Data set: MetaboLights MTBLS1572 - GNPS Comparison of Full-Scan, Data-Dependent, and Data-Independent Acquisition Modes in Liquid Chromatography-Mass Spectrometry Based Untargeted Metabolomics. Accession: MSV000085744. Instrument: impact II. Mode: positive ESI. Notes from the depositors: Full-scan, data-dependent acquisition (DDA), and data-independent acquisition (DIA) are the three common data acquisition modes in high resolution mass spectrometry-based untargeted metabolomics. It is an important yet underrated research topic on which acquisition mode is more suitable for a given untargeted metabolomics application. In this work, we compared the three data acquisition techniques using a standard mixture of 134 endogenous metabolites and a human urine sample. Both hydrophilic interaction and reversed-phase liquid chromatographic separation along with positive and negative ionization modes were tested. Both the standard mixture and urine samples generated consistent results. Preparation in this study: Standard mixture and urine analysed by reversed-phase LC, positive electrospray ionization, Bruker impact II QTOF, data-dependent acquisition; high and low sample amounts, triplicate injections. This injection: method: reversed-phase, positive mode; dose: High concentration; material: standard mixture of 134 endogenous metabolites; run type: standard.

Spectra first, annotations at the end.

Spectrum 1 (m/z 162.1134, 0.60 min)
162.113:87[C7H16NO3+ (precursor)] 104.042:6 103.039:100[C4H7O3+] 102.091:47[C5H12NO+] 86.032:3 85.028:60[C4H5O2+] 60.081:62[C3H10N+] 59.073:3 58.065:13[C3H8N+] 57.034:6[C3H5O+]
Spectrum 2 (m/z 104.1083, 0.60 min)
104.107:89[C5H14NO+ (precursor)] 87.044:12 69.034:13 61.085:3 60.081:100[C3H10N+ protonated trimethylamine] 60.044:7 59.073:5 58.065:62[C3H8N+ dimethyliminium] 45.058:3 45.033:36[C2H5O+]
Spectrum 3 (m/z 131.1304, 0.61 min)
116.071:4 114.103:3 90.055:13 84.081:5 84.045:12 72.081:27[C4H10N+] 71.069:3 70.065:100[C4H8N+] 60.056:4 56.049:3
Spectrum 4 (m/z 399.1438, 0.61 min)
298.097:20 264.090:8 251.096:8 250.093:80[C10H12N5O3+ (piece *CC1OC(n2cnc3c(N)ncnc32)C(O)C1O)] 136.062:100 102.055:51[C4H8NO2+ (piece *CCC(N)C(=O)O)] 97.029:82[C5H5O2+] 74.060:6[C3H8NO+] 74.024:8[C2H4NO2+] 56.050:20[C3H6N+]
Spectrum 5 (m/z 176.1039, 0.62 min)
159.077:10[C6H11N2O3+] 116.071:5[C5H10NO2+ (piece *CCCC(N)C(=O)O)] 115.087:4[C5H11N2O+] 114.075:3 114.055:6[C5H8NO2+] 113.071:42[C5H9N2O+] 86.060:2[C4H8NO+] 71.069:5 70.065:100[C4H8N+] 56.965:2
Spectrum 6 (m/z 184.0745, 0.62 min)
184.074:32[C5H15NO4P+ (precursor)] 125.000:96[C2H6O4P+] 98.984:97[H4O4P+] 88.039:19 86.097:100[C5H12N+] 71.073:39 60.081:19[C3H10N+ protonated trimethylamine] 58.065:20[C3H8N+ dimethyliminium] 56.942:13 56.049:36[C3H6N+]
Spectrum 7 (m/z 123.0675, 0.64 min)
106.029:6 96.045:21 81.053:5 80.050:100 79.041:9 78.034:46 53.039:30 52.031:6 52.018:10[C3H2N+] 51.023:9
Spectrum 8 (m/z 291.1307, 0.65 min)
291.130:28[C10H19N4O6+ (precursor)] 176.066:8[C5H10N3O4+ (piece *NC(=N)NC(CC(=O)O)C(=O)O)] 159.028:11[C6H7O5+] 133.097:8[C5H13N2O2+ (piece *NCCCC(N)C(=O)O)] 116.071:30[C5H10NO2+ (piece *CCCC(N)C(=O)O)] 114.067:8[C4H8N3O+] 104.071:19[C4H10NO2+ (piece *CCC(N)C(=O)O)] 88.040:12[C3H6NO2+] 87.044:11[C4H7O2+] 70.065:100[C4H8N+]
Spectrum 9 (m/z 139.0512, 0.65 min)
139.050:23[C6H7N2O2+ (precursor)] 137.071:10 137.046:18 122.043:10 121.040:100[C6H5N2O+] 95.060:17[C5H7N2+] 94.065:6 94.048:5 93.045:69[C5H5N2+] 66.034:13[C4H4N+]
Spectrum 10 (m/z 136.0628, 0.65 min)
136.062:100[C5H6N5+ (precursor)] 121.040:85 119.035:55[C5H3N4+] 110.035:13 94.065:16 94.040:14[C4H4N3+] 93.045:60 92.024:18[C4H2N3+] 66.034:14 65.013:21[C3HN2+]
Spectrum 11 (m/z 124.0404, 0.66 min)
124.040:63[C6H6NO2+ (precursor)] 106.029:5[C6H4NO+] 96.044:19[C5H6NO+] 81.053:6 80.049:100[C5H6N+] 79.041:5 78.034:40[C5H4N+] 53.039:19[C4H5+] 52.018:6 51.023:6[C4H3+]
Spectrum 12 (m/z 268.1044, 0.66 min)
152.057:34 137.064:5 137.046:27[C5H5N4O+] 136.062:100[C5H6N5+] 135.031:8 119.036:7 117.055:2 110.035:5 94.040:2[C4H4N3+] 73.028:2

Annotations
1 (162.1134): Ion formula C7H16NO3+; adduct and structure open.
2 (104.1083): [M]+ of Choline (C5H14NO); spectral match. C[N+](C)(C)CCO
3 (131.1304): Ion C5H15N4+, likely [M+H]+ of C5H14N4; structure open.
Possible structures for C5H14N4 [M+H]+ (probability): Agmatine, N=C(N)NCCCCN, p=14%; something else, p=86%
4 (399.1438): [M]+ of S-adenosyl-L-methionine (C15H23N6O5S); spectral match. C[S+](CCC(N)C(=O)O)CC1OC(n2cnc3c(N)ncnc32)C(O)C1O
5 (176.1039): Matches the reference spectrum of Citrulline. Formula C6H13N3O3, ion [M+H]+, structure N=C(O)NCCCC(N)C(=O)O.
6 (184.0745): Phosphocholine, C5H15NO4P, [M]+, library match (level 2). SMILES [N+](C)(C)(C)CCOP(=O)(O)O
7 (123.0675): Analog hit: 1-aminobenzotriazole | Nn1nnc2ccccc21 | [M+H]+ | delta -12.0000 | -C. 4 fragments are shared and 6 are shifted. So [M+H]+ of C5H6N4. Treat the relationship as a lead only.
8 (291.1307): Argininosuccinic acid, N=C(NCCCC(N)C(=O)O)NC(CC(=O)O)C(=O)O; C10H18N4O6, [M+H]+. No standard was run. Class: Carboxylic acids and derivatives.
Possible structures for C10H18N4O6 [M+H]+ (probability): Argininosuccinic acid, N=C(NCCCC(N)C(=O)O)NC(CC(=O)O)C(=O)O, p=93%; something else, p=7%
9 (139.0512): Urocanic acid, C6H6N2O2, [M+H]+, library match (level 2). SMILES O=C(O)C=Cc1c[nH]cn1
10 (136.0628): Ion formula C5H6N5+; adduct and structure open. Co-elutes with 4, which gives this ion as a fragment: possibly formed in the source.
11 (124.0404): Neutral formula C6H5NO2 ([M+H]+); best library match nicotinic acid, SMILES O=C(O)c1cccnc1. The spectrum does not separate it from Isonicotinic acid (O=C(O)c1ccncc1).
12 (268.1044): Tentative: Adenosine (C10H13N5O4, [M+H]+), Nc1ncnc2c1ncn2C1OC(CO)C(O)C1O, or a close isomer.
